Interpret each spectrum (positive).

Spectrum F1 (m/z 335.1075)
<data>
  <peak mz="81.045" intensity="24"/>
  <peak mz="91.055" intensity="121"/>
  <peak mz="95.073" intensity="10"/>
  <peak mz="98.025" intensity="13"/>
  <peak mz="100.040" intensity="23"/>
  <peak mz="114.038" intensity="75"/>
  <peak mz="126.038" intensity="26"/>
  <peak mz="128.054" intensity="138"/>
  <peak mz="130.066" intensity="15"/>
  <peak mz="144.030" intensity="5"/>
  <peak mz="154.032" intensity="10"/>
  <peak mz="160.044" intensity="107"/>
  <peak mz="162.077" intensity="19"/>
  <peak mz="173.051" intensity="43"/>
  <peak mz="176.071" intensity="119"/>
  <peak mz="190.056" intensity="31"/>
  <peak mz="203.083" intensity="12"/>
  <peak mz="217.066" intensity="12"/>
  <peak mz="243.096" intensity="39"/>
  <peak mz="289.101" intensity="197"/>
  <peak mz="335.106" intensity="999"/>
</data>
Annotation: Level 3: C16H18N2O4S | [M+H]+ | Penicillin G or isomer | c1ccccc1CC(=O)NC1C(=O)N2C1SC(C)(C)C2C(=O)O. RT 125 s.
Peak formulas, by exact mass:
335.106 = C16H19N2O4S+ precursor
289.101 = C15H17N2O2S+
176.071 = C10H10NO2+
160.044 = C6H10NO2S+
128.054 = C6H10NS+
114.038 = C5H8NS+
91.055 = C7H7+
81.045 = C4H5N2+

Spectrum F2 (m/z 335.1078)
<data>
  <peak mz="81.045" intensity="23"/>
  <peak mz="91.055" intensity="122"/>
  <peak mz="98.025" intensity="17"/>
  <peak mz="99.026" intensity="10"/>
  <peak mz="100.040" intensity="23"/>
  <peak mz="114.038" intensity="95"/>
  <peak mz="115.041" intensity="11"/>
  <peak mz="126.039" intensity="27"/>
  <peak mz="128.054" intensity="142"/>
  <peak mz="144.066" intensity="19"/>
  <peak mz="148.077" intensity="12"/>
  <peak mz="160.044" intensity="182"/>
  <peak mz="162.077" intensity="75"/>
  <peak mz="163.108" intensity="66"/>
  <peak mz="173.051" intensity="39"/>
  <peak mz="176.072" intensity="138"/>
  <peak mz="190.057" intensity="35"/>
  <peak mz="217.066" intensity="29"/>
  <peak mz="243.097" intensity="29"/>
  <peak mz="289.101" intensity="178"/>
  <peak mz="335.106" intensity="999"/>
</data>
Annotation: Tentative: Penicillin G (C16H18N2O4S, [M+H]+), CC1(C)SC2C(NC(=O)Cc3ccccc3)C(=O)N2C1C(=O)O, or a close isomer. RT 94 s.
Peak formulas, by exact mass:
335.106 = C16H19N2O4S+ precursor
289.101 = C15H17N2O2S+
176.072 = C10H10NO2+
160.044 = C6H10NO2S+
128.054 = C6H10NS+
114.038 = C5H8NS+
91.055 = C7H7+
81.045 = C4H5N2+

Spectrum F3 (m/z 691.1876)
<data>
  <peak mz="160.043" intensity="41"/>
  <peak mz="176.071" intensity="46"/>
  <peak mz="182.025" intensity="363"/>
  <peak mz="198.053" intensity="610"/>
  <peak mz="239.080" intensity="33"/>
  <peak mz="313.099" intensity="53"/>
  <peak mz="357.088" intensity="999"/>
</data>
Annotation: The ion is C32H36N4NaO8S2+. (p = 0.99). RT 410 s.
Peak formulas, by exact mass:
198.053 = C10H9NNaO2+
176.071 = C10H10NO2+
160.043 = C6H10NO2S+

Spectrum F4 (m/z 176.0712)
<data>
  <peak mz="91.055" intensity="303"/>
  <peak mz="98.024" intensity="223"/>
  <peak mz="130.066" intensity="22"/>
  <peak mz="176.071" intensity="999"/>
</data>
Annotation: The ion is C10H10NO2+. Possibly formed in the source. (p = 0.99). RT 314 s.
Peak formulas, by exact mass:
176.071 = C10H10NO2+ precursor
130.066 = C9H8N+
98.024 = C4H4NO2+
91.055 = C7H7+

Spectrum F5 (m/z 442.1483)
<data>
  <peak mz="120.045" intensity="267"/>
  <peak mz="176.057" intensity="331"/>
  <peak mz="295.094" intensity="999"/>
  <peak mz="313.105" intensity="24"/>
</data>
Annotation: C19H19N7O6, seen as [M+H]+; assigned to folic acid, Nc1nc(=O)c2nc(CNc3ccc(C(=O)NC(CCC(=O)O)C(=O)O)cc3)cnc2[nH]1. (p = 0.98). RT 211 s.
Candidates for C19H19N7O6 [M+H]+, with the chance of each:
folic acid, Nc1nc(=O)c2nc(CNc3ccc(C(=O)NC(CCC(=O)O)C(=O)O)cc3)cnc2[nH]1: 98%
none of these: 2%
Peak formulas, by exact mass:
295.094 = C13H15N2O6+
120.045 = C7H6NO+

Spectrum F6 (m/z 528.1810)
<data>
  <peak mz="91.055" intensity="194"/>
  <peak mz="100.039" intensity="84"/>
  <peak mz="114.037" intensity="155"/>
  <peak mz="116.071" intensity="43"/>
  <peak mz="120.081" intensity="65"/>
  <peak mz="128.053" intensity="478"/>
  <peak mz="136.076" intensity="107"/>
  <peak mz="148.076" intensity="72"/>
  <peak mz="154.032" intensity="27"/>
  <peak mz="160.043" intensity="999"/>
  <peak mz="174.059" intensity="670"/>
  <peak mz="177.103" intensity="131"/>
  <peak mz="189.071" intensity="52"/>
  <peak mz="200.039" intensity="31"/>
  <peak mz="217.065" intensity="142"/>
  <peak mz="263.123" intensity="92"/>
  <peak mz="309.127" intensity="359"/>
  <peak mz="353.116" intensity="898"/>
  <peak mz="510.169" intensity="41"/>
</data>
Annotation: C26H30N3O7S+; most likely C26H29N3O7S as [M+H]+. No structure assigned. (p = 0.95). RT 428 s.
Candidates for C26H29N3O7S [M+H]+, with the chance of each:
CC1(C)SC(C(NC(=O)Cc2ccccc2)C(=O)O)N(C(=O)CNC(=O)Cc2ccccc2)C1C(=O)O: 19%
none of these: 81%
Peak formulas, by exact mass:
353.116 = C19H17N2O5+
309.127 = C18H17N2O3+
263.123 = C14H19N2OS+
177.103 = C10H13N2O+
174.059 = C7H12NO2S+
160.043 = C6H10NO2S+
148.076 = C9H10NO+
136.076 = C8H10NO+
128.053 = C6H10NS+
120.081 = C8H10N+
116.071 = C5H10NO2+
114.037 = C5H8NS+
100.039 = C4H6NO2+
91.055 = C7H7+

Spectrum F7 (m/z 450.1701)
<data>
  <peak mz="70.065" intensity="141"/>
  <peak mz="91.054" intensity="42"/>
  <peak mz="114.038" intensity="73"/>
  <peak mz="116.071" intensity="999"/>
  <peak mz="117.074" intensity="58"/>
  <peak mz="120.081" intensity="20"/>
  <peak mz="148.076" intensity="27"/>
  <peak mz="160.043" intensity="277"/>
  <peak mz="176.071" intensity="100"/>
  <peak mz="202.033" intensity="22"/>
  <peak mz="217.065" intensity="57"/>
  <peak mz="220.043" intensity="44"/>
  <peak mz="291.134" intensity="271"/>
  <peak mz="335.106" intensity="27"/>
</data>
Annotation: C21H28N3O6S+; most likely C21H27N3O6S as [M+H]+. No structure assigned. (p = 0.98). RT 343 s.
Candidates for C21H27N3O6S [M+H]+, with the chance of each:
CC1(C)SC(C(NC(=O)Cc2ccccc2)C(=O)N2CCCC2C(=O)O)NC1C(=O)O (in silico): 23%
none of these: 77%
Peak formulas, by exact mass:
220.043 = C11H10NO2S+
176.071 = C10H10NO2+
160.043 = C6H10NO2S+
116.071 = C5H10NO2+
114.038 = C5H8NS+
91.054 = C7H7+
70.065 = C4H8N+

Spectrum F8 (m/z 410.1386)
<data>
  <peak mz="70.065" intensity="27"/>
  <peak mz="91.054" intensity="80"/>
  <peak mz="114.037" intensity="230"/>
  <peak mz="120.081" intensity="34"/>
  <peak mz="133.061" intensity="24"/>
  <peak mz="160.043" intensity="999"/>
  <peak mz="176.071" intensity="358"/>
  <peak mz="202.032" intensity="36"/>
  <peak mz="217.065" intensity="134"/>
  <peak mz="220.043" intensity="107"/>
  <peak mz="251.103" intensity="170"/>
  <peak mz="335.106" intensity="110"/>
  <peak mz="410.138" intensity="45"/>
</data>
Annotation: C18H24N3O6S+; most likely C18H23N3O6S as [M+H]+. No structure assigned. (p = 0.94). RT 308 s.
Candidates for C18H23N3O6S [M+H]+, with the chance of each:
CC1(C)SC(C(NC(=O)Cc2ccccc2)C(=O)NCC(=O)O)NC1C(=O)O (in silico): 22%
none of these: 78%
Peak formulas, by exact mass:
410.138 = C18H24N3O6S+ precursor
251.103 = C12H15N2O4+
220.043 = C11H10NO2S+
176.071 = C10H10NO2+
160.043 = C6H10NO2S+
114.037 = C5H8NS+
91.054 = C7H7+

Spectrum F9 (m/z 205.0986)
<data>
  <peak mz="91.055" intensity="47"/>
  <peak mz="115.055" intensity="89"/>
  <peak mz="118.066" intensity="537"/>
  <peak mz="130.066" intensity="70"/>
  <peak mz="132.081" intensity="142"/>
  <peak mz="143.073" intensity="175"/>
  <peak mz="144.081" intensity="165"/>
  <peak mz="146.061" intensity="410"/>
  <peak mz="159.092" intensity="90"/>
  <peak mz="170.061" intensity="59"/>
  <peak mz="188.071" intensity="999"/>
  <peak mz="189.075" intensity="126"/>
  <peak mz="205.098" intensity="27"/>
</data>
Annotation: [M+H]+ of Tryptophan (C11H12N2O2); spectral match. NC(Cc1c[nH]c2ccccc12)C(=O)O. RT 62 s.
Peak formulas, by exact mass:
205.098 = C11H13N2O2+ precursor
188.071 = C11H10NO2+
170.061 = C11H8NO+
159.092 = C10H11N2+ tryptophan immonium
146.061 = C9H8NO+
144.081 = C10H10N+
143.073 = C10H9N+•
132.081 = C9H10N+ (*Cc1c[nH]c2ccccc12)
130.066 = C9H8N+ indolylmethyl (quinolinium)
118.066 = C8H8N+ (*c1c[nH]c2ccccc12)
115.055 = C9H7+
91.055 = C7H7+

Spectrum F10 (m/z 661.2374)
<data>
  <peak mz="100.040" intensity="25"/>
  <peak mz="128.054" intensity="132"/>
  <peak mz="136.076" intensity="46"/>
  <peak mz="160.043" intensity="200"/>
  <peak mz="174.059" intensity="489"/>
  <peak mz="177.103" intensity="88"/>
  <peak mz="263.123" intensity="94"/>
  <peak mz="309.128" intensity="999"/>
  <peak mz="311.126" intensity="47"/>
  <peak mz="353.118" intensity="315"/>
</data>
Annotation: Unassigned. RT 296 s.

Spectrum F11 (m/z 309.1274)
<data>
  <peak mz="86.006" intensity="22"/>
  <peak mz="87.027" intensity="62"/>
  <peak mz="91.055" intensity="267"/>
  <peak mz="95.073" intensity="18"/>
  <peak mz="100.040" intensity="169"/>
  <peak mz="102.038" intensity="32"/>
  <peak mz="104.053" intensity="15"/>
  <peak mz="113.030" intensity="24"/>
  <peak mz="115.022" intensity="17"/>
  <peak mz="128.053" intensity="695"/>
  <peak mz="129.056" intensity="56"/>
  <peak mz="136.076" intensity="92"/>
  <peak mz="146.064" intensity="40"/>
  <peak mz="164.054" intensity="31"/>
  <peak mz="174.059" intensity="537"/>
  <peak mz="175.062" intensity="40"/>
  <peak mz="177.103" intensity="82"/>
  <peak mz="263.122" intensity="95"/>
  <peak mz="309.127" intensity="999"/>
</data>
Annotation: The ion is C15H21N2O3S+. (p = 1.00). RT 301 s.
Peak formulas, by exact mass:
309.127 = C15H21N2O3S+ precursor
263.122 = C14H19N2OS+
177.103 = C10H13N2O+
174.059 = C7H12NO2S+
164.054 = C9H10NS+
146.064 = C6H12NOS+
136.076 = C8H10NO+
128.053 = C6H10NS+
102.038 = C4H8NS+
100.040 = C4H6NO2+
91.055 = C7H7+
87.027 = C4H7S+

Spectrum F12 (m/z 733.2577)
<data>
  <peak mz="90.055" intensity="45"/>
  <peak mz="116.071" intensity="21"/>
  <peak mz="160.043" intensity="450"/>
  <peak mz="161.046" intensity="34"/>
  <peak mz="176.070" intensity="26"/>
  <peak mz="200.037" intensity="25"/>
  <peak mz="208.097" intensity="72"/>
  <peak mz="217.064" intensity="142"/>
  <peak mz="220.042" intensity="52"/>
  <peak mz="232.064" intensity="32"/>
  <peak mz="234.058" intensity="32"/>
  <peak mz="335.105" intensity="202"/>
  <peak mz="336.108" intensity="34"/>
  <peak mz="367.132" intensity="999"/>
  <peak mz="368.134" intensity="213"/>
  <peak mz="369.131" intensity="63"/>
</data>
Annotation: The ion is C34H45N4O10S2+. Class: Carboxylic acids and derivatives. (p = 0.97). RT 391 s.
Peak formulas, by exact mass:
90.055 = C3H8NO2+

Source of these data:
Source: Mus musculus
Instrument: impact II
Preparation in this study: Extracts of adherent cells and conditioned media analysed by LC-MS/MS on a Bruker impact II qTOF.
Material: conditioned medium
Treatment: exposed to B. thailandensis
Time: 3 h post exposure
Strain: LA-4
Data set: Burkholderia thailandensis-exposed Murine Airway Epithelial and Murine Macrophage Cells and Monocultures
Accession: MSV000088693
